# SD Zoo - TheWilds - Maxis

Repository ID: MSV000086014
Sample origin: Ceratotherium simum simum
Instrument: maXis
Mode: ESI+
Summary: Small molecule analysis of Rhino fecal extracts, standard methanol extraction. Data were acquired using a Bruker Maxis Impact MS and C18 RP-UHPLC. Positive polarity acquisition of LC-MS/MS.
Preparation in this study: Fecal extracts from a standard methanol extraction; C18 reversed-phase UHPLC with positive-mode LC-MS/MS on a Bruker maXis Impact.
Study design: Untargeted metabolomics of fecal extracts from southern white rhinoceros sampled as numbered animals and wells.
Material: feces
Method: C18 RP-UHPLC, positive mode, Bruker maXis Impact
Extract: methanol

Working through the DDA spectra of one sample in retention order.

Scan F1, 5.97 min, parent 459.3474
  187.148 : 100 "C14H19+"
  233.154 : 98 "C15H21O2+"
  177.164 : 75 "C13H21+"
  189.163 : 56 "C14H21+"
  201.163 : 50 "C15H21+"
  161.132 : 48 "C12H17+"
  285.242 : 45 "C17H33O3+"
  175.148 : 39 "C13H19+"
  121.101 : 39 "C9H13+"
  173.133 : 37 "C13H17+"
  159.116 : 32 "C12H15+"
  119.086 : 32 "C9H11+"
  145.102 : 31 "C11H13+"
  247.167 : 29
  205.158 : 25 "C14H21O+"
  234.156 : 25
  147.118 : 23 "C11H15+"
  109.101 : 23 "C8H13+"
Assignment: C29H47O4+; most likely C29H46O4 as [M+H]+. No structure assigned.

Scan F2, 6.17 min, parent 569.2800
  569.278 : 100 "C28H35F2N8O3+ (precursor)"
  567.265 : 13
  137.058 : 9
  123.043 : 9
  567.382 : 7
  177.089 : 7
  251.122 : 6 "C18H16F+"
  237.109 : 6
  523.237 : 5 "C26H29F2N8O2+ (loss of C2H6O)"
  215.019 : 5
  498.278 : 5 "C26H34F2N7O+ (loss of C2HNO2)"
  366.202 : 4
  552.264 : 4
  503.312 : 4
  551.364 : 4
Assignment: Level 4: C28H34F2N8O3 | [M+H]+.

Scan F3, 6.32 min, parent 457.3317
  187.148 : 100 "C14H19+"
  233.153 : 73 "C15H21O2+"
  161.133 : 46 "C12H17+"
  189.164 : 45 "C14H21+"
  173.133 : 42 "C13H17+"
  145.101 : 38 "C11H13+"
  175.147 : 37
  201.163 : 34 "C15H21+"
  119.086 : 31 "C9H11+"
  188.152 : 27
  163.147 : 27
  397.199 : 26
  393.314 : 26 "C28H41O+ (loss of CH2O2 + H2O)"
  159.117 : 20 "C12H15+"
  107.086 : 19 "C8H11+"
  121.101 : 19 "C9H13+"
  133.101 : 19 "C10H13+"
  147.116 : 18 "C11H15+"
Assignment: C29H45O4+; most likely C29H44O4 as [M+H]+. No structure assigned.
Ranked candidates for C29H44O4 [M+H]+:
30-Norhederagenin, C=C1CCC2(C(=O)O)CCC3(C)C(=CCC4C5(C)CCC(O)C(C)(CO)C5CCC43C)C2C1 0.19
CC1CCCC2(C(=O)O)CCC3(C)C(=CCC4C5(C)CC(O)C(=O)C(C)(C)C5CCC43C)C12 0.04
other 0.77

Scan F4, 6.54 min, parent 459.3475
  201.163 : 100 "C15H21+"
  233.153 : 80 "C15H21O2+"
  177.164 : 80 "C13H21+"
  247.168 : 73
  187.148 : 72 "C14H19+"
  175.148 : 60 "C13H19+"
  145.101 : 48 "C11H13+"
  173.134 : 46
  147.116 : 43 "C11H15+"
  119.085 : 40 "C9H11+"
  159.115 : 34
  189.164 : 33 "C14H21+"
  149.133 : 32 "C11H17+"
  107.085 : 31 "C8H11+"
  203.178 : 28
  133.102 : 26 "C10H13+"
  188.152 : 24
  161.134 : 24
Assignment: C29H47O4+; most likely C29H46O4 as [M+H]+. No structure assigned. Likely class: Prenol lipids.

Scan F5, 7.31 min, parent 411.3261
  411.326 : 100 "C28H43O2+ (precursor)"
  203.143 : 18 "C14H19O+"
  217.159 : 18 "C15H21O+"
  189.128 : 5 "C13H17O+"
  147.114 : 5
  204.147 : 4
  218.159 : 4
  107.084 : 4
  175.149 : 4 "C13H19+"
  368.272 : 3 "C25H36O2+•"
  109.102 : 3 "C8H13+"
  121.103 : 3
  243.174 : 3 "C17H23O+"
  189.163 : 3 "C14H21+"
  203.178 : 3
  119.086 : 3 "C9H11+"
  147.080 : 2 "C10H11O+"
  175.109 : 2
Assignment: Composition C28H43O2+; not identified further.

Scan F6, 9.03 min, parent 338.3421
  97.101 : 100 "C7H13+"
  83.086 : 94 "C6H11+"
  149.132 : 92 "C11H17+"
  135.117 : 92 "C10H15+"
  121.101 : 91 "C9H13+"
  95.086 : 79 "C7H11+"
  338.343 : 75 "C22H44NO+ (precursor)"
  114.092 : 71 "C6H12NO+"
  109.102 : 61 "C8H13+"
  100.076 : 60 "C5H10NO+"
  93.069 : 58 "C7H9+"
  107.086 : 54 "C8H11+"
  125.096 : 53 "C8H13O+"
  111.081 : 53 "C7H11O+"
  97.065 : 52 "C6H9O+"
  81.071 : 48
  69.070 : 47 "C5H9+"
  128.107 : 46 "C7H14NO+"
Assignment: Composition C22H44NO+; not identified further. Likely class: Fatty Acyls.

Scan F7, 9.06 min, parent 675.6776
  338.342 : 100 "C22H44NO+"
  339.346 : 25
  321.315 : 25 "C22H41O+"
  303.303 : 14 "C22H39+"
  149.132 : 6 "C11H17+"
  135.117 : 5 "C10H15+"
  97.102 : 4 "C7H13+"
  322.316 : 4
  163.150 : 4
Assignment: Composition C44H87N2O2+; not identified further. Likely class: Fatty Acyls.

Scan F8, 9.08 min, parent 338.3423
  83.086 : 100 "C6H11+"
  97.102 : 96 "C7H13+"
  135.117 : 94 "C10H15+"
  121.101 : 72 "C9H13+"
  95.086 : 65 "C7H11+"
  149.133 : 62 "C11H17+"
  107.085 : 56 "C8H11+"
  114.091 : 55 "C6H12NO+"
  338.342 : 55 "C22H44NO+ (precursor)"
  93.070 : 50 "C7H9+"
  109.101 : 49 "C8H13+"
  111.080 : 48 "C7H11O+"
  100.076 : 48 "C5H10NO+"
  97.065 : 47 "C6H9O+"
  69.070 : 46 "C5H9+"
  81.070 : 40 "C6H9+"
  163.149 : 39 "C12H19+"
  125.096 : 38 "C8H13O+"
Assignment: Composition C22H44NO+; not identified further.

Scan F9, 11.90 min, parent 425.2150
  237.110 : 100 "C11H18NaO4+"
  123.042 : 58
  179.069 : 52
  295.153 : 45 "C16H23O5+"
  181.083 : 42 "C8H14NaO3+"
  223.095 : 39 "C10H16NaO4+"
  193.085 : 34
  195.101 : 31 "C11H15O3+"
  137.057 : 29 "C6H10NaO2+"
  423.234 : 26
  177.089 : 23 "C9H14NaO2+"
  425.214 : 22 "C20H34NaO8+ (precursor)"
  293.138 : 21
  255.121 : 20 "C11H20NaO5+"
  183.062 : 19 "C7H12NaO4+"
  251.125 : 19 "C12H20NaO4+"
  423.200 : 19
  163.073 : 19 "C8H12NaO2+"
Assignment: C20H34NaO8+; most likely C20H34O8 as [M+Na]+. No structure assigned.

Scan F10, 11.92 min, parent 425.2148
  237.111 : 100 "C11H18NaO4+"
  123.042 : 69
  195.099 : 48 "C9H16NaO3+"
  295.151 : 45 "C14H24NaO5+"
  181.083 : 40 "C8H14NaO3+"
  179.068 : 40 "C8H12NaO3+"
  193.086 : 27 "C11H13O3+"
  255.122 : 26 "C13H19O5+"
  177.088 : 26 "C9H14NaO2+"
  235.131 : 22 "C12H20NaO3+"
  251.126 : 22 "C12H20NaO4+"
  425.216 : 21 "C20H34NaO8+ (precursor)"
  209.079 : 21 "C9H14NaO4+"
  223.094 : 19 "C10H16NaO4+"
  137.057 : 19 "C6H10NaO2+"
  293.136 : 17 "C14H22NaO5+"
  179.106 : 17
  197.077 : 17
Assignment: C20H34NaO8+; most likely C20H34O8 as [M+Na]+. No structure assigned.
